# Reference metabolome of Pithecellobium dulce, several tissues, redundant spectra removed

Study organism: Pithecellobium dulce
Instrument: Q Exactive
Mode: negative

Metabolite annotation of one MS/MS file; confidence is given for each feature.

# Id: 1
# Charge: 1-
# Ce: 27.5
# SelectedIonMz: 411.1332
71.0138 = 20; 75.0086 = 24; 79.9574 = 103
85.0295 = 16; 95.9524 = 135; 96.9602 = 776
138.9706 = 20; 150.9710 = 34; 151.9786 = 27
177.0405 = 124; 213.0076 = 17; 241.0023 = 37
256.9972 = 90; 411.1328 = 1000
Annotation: Assigned ions: 256.9972 C6H9O9S-, 177.0405 C6H9O6-, 96.9602 HO4S-. Ion C16H27O10S-, likely [M-H]- of C16H28O10S; structure open.

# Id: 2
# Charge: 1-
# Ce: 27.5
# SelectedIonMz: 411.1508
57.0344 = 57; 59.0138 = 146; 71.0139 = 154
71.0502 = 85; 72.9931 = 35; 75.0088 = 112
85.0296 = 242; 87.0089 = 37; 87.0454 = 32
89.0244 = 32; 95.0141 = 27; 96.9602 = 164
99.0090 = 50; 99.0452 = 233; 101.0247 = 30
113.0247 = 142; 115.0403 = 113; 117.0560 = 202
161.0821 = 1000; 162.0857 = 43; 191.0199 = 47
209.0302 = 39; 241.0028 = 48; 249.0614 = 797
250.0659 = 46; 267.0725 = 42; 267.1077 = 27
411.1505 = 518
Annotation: Fragment formulas: 249.0614 C9H13O8-, 161.0821 C7H13O4-, 99.0452 C5H7O2-, 85.0296 C4H5O2-. The ion is C16H27O12-.

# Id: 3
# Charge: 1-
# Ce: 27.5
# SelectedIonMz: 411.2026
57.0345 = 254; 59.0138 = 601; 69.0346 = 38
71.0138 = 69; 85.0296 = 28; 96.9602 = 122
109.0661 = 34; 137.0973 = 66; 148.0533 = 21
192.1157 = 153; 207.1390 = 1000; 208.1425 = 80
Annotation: Ion C21H31O8-, likely [M-H]- of C21H32O8; structure open.
Candidates for C21H32O8 [M-H]-, with the chance of each: CC(=O)OCC1OC(OC(C)C=CC2C(C)=CC(=O)CC2(C)C)C(O)C(O)C1O 0.33; other 0.67

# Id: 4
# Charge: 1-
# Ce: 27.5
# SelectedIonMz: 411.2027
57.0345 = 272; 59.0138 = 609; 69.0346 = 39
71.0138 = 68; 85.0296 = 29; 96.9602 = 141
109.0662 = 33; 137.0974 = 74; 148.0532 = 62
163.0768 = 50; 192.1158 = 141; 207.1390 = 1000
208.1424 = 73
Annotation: Peaks explained: 207.1390 C13H19O2-, 137.0974 C9H13O-, 59.0138 C2H3O2-, 57.0345 C3H5O-. Ion C21H31O8-, likely [M-H]- of C21H32O8; structure open.
Candidates for C21H32O8 [M-H]-, with the chance of each: CC(=O)OCC1OC(OC(C)C=CC2C(C)=CC(=O)CC2(C)C)C(O)C(O)C1O 0.33; other 0.67

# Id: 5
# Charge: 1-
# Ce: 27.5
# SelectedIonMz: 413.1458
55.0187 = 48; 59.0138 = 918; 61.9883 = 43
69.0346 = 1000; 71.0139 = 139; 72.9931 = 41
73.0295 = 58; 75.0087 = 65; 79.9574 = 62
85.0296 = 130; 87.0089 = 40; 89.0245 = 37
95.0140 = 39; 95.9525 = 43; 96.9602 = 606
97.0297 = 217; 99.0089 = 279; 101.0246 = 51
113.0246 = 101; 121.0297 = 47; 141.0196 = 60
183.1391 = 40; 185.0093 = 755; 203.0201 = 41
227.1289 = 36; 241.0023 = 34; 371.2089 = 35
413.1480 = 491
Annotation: Assigned ions: 185.0093 C7H5O6-, 69.0346 C4H5O-, 59.0138 C2H3O2-. Ion C19H25O10-, likely [M-H]- of C19H26O10; structure open.

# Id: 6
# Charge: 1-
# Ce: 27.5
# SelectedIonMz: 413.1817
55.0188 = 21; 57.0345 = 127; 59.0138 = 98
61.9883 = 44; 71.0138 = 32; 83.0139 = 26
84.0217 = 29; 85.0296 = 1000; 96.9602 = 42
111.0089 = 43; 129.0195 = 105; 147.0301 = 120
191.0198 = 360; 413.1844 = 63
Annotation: Main product ions: 191.0198 C6H7O7-, 85.0296 C4H5O2-, 57.0345 C3H5O-. Ion C20H29O9-, likely [M-H]- of C20H30O9; structure open.

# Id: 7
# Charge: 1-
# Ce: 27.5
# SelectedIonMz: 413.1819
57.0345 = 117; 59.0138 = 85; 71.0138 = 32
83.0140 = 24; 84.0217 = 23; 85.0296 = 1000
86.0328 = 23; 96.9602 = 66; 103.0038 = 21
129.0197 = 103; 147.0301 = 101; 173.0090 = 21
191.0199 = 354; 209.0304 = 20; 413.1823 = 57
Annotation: Main product ions: 191.0199 C6H7O7-, 85.0296 C4H5O2-. Ion C20H29O9-, likely [M-H]- of C20H30O9; structure open.

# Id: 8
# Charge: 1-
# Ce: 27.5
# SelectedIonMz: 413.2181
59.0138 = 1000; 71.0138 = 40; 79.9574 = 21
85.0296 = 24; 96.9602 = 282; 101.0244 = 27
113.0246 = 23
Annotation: Assigned ions: 71.0138 C3H3O2-, 59.0138 C2H3O2-. Ion C21H33O8-, likely [M-H]- of C21H34O8; structure open.
Candidates for C21H34O8 [M-H]-, with the chance of each: CC(=O)OC1C(OC(C)CCC2C(C)=CC(=O)CC2(C)C)OC(CO)C(O)C1O (in silico) 0.10; other 0.90
